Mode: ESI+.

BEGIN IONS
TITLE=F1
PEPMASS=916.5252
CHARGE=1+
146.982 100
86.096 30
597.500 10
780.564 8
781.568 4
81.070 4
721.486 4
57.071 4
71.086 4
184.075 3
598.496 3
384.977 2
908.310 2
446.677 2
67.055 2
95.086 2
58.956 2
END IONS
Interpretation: No confident match or formula. RT 6.7 min.

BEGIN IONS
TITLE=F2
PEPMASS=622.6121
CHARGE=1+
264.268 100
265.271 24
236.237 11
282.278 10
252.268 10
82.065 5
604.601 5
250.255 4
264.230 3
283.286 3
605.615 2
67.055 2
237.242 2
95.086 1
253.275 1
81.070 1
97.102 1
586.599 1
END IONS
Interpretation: Cer 18:1;O2/22:0, C40H79NO3, [M+H]+; ceramide by its class-specific fragments. Double-bond positions are not determined. RT 6.7 min.

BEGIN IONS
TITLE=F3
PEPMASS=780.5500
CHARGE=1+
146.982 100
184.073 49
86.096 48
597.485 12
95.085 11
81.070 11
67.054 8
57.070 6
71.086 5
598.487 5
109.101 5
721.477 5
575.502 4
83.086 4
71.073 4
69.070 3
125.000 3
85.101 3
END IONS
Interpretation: C42H80NNaO8P+; most likely C42H80NO8P as [M+Na]+. No structure assigned. Class: Glycerophospholipids. RT 5.8 min.

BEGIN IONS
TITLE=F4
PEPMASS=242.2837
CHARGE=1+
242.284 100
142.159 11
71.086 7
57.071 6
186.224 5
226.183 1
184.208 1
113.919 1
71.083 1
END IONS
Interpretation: Assigned ions: 142.159 C9H20N+, 71.086 C5H11+, 57.071 C4H9+. Composition C16H36N+; not identified further. Class: Organonitrogen compounds. RT 5.8 min.

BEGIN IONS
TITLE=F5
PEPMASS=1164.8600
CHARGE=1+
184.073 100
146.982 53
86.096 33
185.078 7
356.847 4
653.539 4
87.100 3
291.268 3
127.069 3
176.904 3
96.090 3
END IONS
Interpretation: No confident match or formula. RT 6.3 min.

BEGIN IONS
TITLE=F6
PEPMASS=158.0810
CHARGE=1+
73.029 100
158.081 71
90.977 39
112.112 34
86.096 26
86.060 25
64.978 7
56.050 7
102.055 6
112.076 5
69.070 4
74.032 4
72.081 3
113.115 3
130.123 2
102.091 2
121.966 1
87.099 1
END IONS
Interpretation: Composition C7H12NO3+; not identified further. RT 6.6 min.

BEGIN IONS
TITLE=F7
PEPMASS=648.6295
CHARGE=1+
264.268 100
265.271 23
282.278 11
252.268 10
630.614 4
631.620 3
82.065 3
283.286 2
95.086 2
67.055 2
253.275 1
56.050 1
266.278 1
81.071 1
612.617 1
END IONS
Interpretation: Fragment formulas: 282.278 C18H36NO+, 264.268 C18H34N+, 252.268 C17H34N+. Fragments are those of a ceramide. Mass fits Cer 18:1;O2/24:1, C42H81NO3, as [M+H]+. Double-bond positions are not determined. RT 6.6 min.

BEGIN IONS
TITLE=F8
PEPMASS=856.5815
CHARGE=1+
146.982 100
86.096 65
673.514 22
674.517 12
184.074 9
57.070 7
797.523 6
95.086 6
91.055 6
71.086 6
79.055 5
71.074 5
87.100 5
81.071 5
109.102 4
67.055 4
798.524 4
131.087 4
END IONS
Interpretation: Lipid PC 40:6 (C48H84NO8P, [M+Na]+); chains and positions are not fixed. RT 6.3 min.

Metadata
Instrument: Q Exactive
Preparation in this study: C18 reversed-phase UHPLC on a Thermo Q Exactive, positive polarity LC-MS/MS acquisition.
Run type: pooled QC
Method: C18 RP-UHPLC, positive mode, Q Exactive
Title: ONR HumanStudy
Accession: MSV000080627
